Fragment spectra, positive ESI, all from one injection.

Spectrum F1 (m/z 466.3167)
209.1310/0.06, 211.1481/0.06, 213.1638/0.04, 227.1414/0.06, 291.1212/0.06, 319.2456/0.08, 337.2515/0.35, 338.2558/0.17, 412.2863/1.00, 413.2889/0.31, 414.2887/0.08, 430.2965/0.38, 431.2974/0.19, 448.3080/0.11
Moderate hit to glycocholic acid, C1CC2C3C(O)CC4CC(O)CCC4(C)C3CC(O)C2(C)C1C(C)CCC(=O)NCC(=O)O; C26H43NO6 as [M+H]+. The formula is firmer than the structure. Class: Lipids and lipid-like molecules > Steroids and steroid derivatives. Retention 3.4 min.
Annotated peaks: 209.1310 C16H17+; 211.1481 C16H19+; 213.1638 C16H21+; 227.1414 C16H19O+; 337.2515 C24H33O+; 412.2863 C26H38NO3+ (loss of 3 H2O); 430.2965 C26H40NO4+ (loss of 2 H2O); 448.3080 C26H42NO5+ (loss of H2O)

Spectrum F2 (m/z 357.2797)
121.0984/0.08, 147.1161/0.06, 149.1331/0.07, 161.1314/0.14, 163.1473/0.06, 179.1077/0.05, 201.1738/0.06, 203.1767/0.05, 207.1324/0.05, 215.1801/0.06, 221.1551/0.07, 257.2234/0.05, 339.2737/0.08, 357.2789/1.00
The ion is C24H37O2+. Estimated probability 0.98. Retention 4.1 min.
Annotated peaks: 147.1161 C11H15+; 149.1331 C11H17+; 161.1314 C12H17+; 163.1473 C12H19+; 179.1077 C11H15O2+; 215.1801 C16H23+; 221.1551 C14H21O2+; 257.2234 C19H29+; 357.2789 C24H37O2+ (precursor)

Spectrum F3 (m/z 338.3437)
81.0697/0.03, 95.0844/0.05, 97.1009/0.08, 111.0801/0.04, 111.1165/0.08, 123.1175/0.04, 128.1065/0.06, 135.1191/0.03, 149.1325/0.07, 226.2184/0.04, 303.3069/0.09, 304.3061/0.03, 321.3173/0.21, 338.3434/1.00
C22H44NO+; most likely C22H43NO as [M+H]+. No structure assigned. Likely class: Fatty Acyls. Estimated probability 0.96. Retention 6.0 min.
Annotated peaks: 81.0697 C6H9+; 95.0844 C7H11+; 97.1009 C7H13+; 111.0801 C7H11O+; 111.1165 C8H15+; 123.1175 C9H15+; 128.1065 C7H14NO+; 149.1325 C11H17+; 226.2184 C14H28NO+; 303.3069 C22H39+ (loss of H2O + NH3); 321.3173 C22H41O+ (loss of NH3); 338.3434 C22H44NO+ (precursor)

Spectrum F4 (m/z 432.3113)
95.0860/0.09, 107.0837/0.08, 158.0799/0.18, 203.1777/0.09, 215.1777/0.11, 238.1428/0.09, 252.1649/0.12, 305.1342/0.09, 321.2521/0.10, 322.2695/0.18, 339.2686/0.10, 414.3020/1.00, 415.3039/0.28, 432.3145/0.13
The ion is C26H42NO4+. Estimated probability 0.98. Retention 3.7 min.
Annotated peaks: 95.0860 C7H11+; 107.0837 C8H11+; 158.0799 C7H12NO3+; 203.1777 C15H23+; 215.1777 C16H23+; 238.1428 C13H20NO3+; 339.2686 C24H35O+ (loss of C2H7NO3); 414.3020 C26H40NO3+ (loss of H2O); 432.3145 C26H42NO4+ (precursor)

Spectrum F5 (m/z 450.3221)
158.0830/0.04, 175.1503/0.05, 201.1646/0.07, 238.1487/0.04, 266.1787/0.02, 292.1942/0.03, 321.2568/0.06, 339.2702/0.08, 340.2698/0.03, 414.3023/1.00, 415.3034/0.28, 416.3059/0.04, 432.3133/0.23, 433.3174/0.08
Level 3: C26H43NO5 | [M+H]+ | Glycoursodeoxycholic acid or isomer | O=C(CCC(C)C1CCC2C3C(O)CC4CC(O)CCC4(C)C3CCC12C)NCC(=O)O Ambiguous: Glycohyodeoxycholic acid (CC(CCC(=O)NCC(=O)O)C1CCC2C3CC(O)C4CC(O)CCC4(C)C3CCC12C) fits too. (Lipids and lipid-like molecules > Steroids and steroid derivatives). Retention 3.7 min.
Annotated peaks: 158.0830 C7H12NO3+; 201.1646 C15H21+; 321.2568 C24H33+; 339.2702 C24H35O+; 414.3023 C26H40NO3+ (loss of 2 H2O); 432.3133 C26H42NO4+ (loss of H2O)

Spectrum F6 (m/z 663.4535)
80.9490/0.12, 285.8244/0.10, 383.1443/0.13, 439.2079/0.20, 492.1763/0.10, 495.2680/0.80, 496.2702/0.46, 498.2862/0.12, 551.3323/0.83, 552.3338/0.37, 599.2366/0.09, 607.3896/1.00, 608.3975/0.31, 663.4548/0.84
Tentative: Tris(2,4-di-tert-butylphenyl)phosphate (C42H63O4P, [M+H]+), CC(C)(C)c1ccc(OP(=O)(Oc2ccc(C(C)(C)C)cc2C(C)(C)C)Oc2ccc(C(C)(C)C)cc2C(C)(C)C)c(C(C)(C)C)c1, or a close isomer. Belongs to Organic acids and derivatives > Organic phosphoric acids and derivatives. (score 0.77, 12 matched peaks). Retention 6.2 min.
Annotated peaks: 383.1443 C22H24O4P+; 439.2079 C26H32O4P+; 495.2680 C30H40O4P+; 551.3323 C34H48O4P+; 607.3896 C38H56O4P+ (loss of C4H8); 663.4548 C42H64O4P+ (precursor)

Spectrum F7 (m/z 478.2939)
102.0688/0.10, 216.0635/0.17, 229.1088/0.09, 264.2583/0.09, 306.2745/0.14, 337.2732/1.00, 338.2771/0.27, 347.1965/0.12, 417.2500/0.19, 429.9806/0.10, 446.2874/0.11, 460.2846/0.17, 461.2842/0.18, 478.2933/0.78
LPE 18:2, C23H44NO7P, [M+H]+; lysophosphatidylethanolamine by its class-specific fragments. Retention 4.2 min.
Annotated peaks: 337.2732 C21H37O3+; 347.1965 C17H32O5P+; 460.2846 C23H43NO6P+ (loss of H2O); 478.2933 C23H45NO7P+ (precursor)

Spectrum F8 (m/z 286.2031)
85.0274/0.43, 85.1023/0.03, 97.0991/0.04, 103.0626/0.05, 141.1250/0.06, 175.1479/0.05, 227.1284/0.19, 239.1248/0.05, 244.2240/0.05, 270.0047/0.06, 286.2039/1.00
The ion is C15H28NO4+. Likely class: Fatty Acyls. Estimated probability 1.00. Retention 2.9 min.
Annotated peaks: 85.0274 C4H5O2+; 85.1023 C6H13+; 175.1479 C13H19+; 227.1284 C12H19O4+ (loss of C3H9N); 286.2039 C15H28NO4+ (precursor)

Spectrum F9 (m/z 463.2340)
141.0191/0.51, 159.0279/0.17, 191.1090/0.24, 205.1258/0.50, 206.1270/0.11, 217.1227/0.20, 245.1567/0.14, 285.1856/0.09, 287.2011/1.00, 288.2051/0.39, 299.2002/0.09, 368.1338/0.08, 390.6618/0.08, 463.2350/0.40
The ion is C25H35O8+. Estimated probability 0.97. Retention 3.8 min.
Annotated peaks: 141.0191 C6H5O4+; 159.0279 C6H7O5+; 191.1090 C12H15O2+; 217.1227 C14H17O2+; 285.1856 C19H25O2+; 287.2011 C19H27O2+; 299.2002 C20H27O2+; 463.2350 C25H35O8+ (precursor)

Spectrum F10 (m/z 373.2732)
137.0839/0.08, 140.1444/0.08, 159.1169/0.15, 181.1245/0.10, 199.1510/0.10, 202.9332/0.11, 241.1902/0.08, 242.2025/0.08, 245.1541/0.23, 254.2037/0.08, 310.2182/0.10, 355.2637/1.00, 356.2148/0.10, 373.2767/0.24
The ion is C24H37O3+. Likely class: Steroids and steroid derivatives. Estimated probability 0.97. Retention 3.7 min.
Annotated peaks: 159.1169 C12H15+; 181.1245 C11H17O2+; 245.1541 C16H21O2+; 355.2637 C24H35O2+ (loss of H2O); 373.2767 C24H37O3+ (precursor)

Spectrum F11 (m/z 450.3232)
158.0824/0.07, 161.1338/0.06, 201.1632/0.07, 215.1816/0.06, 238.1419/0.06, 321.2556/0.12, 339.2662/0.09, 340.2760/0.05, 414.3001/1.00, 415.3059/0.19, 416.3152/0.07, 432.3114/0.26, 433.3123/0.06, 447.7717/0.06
Tentative: Glycoursodeoxycholic acid (C26H43NO5, [M+H]+), CC(CCC(=O)NCC(=O)O)C1CCC2C3C(O)CC4CC(O)CCC4(C)C3CCC12C, or a close isomer. Ambiguous: glycodeoxycholic acid (CC(CCC(=O)NCC(=O)O)C1CCC2C3CCC4CC(O)CCC4(C)C3CC(O)C12C) fits too. Belongs to Steroids and steroid derivatives. Retention 3.7 min.
Annotated peaks: 158.0824 C7H12NO3+; 161.1338 C12H17+; 201.1632 C15H21+; 215.1816 C16H23+; 238.1419 C13H20NO3+; 321.2556 C24H33+; 339.2662 C24H35O+; 414.3001 C26H40NO3+ (loss of 2 H2O); 432.3114 C26H42NO4+ (loss of H2O)

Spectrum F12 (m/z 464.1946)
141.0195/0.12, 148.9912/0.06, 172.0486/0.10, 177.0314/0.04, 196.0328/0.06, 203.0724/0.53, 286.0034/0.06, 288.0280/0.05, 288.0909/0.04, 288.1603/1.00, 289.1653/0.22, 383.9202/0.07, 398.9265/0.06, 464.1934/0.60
C23H30NO9+; most likely C23H29NO9 as [M+H]+. No structure assigned. Likely class: Organooxygen compounds. Estimated probability 0.92. Retention 3.0 min.
Annotated peaks: 141.0195 C6H5O4+; 288.1603 C17H22NO3+; 464.1934 C23H30NO9+ (precursor)
Structure candidates for C23H29NO9 [M+H]+, most likely first: 20% COc1cc(C=CC=CC(=O)N2CCCCC2)ccc1OC1OC(C(=O)O)C(O)C(O)C1O (in silico); 80% none of these

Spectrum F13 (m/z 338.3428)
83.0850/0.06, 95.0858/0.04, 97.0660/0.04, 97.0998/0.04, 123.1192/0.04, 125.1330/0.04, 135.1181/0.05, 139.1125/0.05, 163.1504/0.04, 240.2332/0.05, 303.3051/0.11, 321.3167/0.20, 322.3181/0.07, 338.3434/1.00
C22H44NO+; most likely C22H43NO as [M+H]+. No structure assigned. Likely class: Fatty Acyls. Estimated probability 0.97. Retention 5.9 min.
Annotated peaks: 83.0850 C6H11+; 95.0858 C7H11+; 97.0660 C6H9O+; 97.0998 C7H13+; 125.1330 C9H17+; 135.1181 C10H15+; 139.1125 C9H15O+; 240.2332 C15H30NO+ (loss of C7H14); 303.3051 C22H39+ (loss of H2O + NH3); 321.3167 C22H41O+ (loss of NH3); 338.3434 C22H44NO+ (precursor)

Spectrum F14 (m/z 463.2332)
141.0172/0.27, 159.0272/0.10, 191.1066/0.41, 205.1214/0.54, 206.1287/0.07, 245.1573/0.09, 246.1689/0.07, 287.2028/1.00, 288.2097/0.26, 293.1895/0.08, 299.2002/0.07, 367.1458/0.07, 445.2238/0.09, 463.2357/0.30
The ion is C25H35O8+. Estimated probability 0.97. Retention 3.8 min.
Annotated peaks: 141.0172 C6H5O4+; 159.0272 C6H7O5+; 191.1066 C12H15O2+; 205.1214 C13H17O2+; 287.2028 C19H27O2+; 293.1895 C21H25O+; 299.2002 C20H27O2+; 445.2238 C25H33O7+ (loss of H2O); 463.2357 C25H35O8+ (precursor)

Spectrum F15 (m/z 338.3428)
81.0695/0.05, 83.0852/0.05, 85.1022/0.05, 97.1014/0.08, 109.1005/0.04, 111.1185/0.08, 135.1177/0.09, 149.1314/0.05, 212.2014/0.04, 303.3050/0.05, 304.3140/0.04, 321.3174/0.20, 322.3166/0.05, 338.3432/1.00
Tentative: FA 22:1 amide (C22H43NO, [M+H]+). Compound class: fatty acid amide. Retention 5.9 min.
Annotated peaks: 81.0695 C6H9+; 83.0852 C6H11+; 85.1022 C6H13+; 97.1014 C7H13+; 109.1005 C8H13+; 111.1185 C8H15+; 135.1177 C10H15+; 149.1314 C11H17+; 212.2014 C13H26NO+; 303.3050 C22H39+ (loss of H2O + NH3); 321.3174 C22H41O+ (loss of NH3); 338.3432 C22H44NO+ (precursor)

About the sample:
Species: Homo sapiens
Acquired on: maXis
Preparation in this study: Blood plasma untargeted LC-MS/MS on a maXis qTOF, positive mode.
Method: LC-MS/MS positive mode maXis
Clinical group: before antibiotics
Treatment: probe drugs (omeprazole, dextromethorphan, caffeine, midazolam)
Time: 000 min after dosing
Material: blood plasma
Dataset: INN - Drug Metabolism Blood
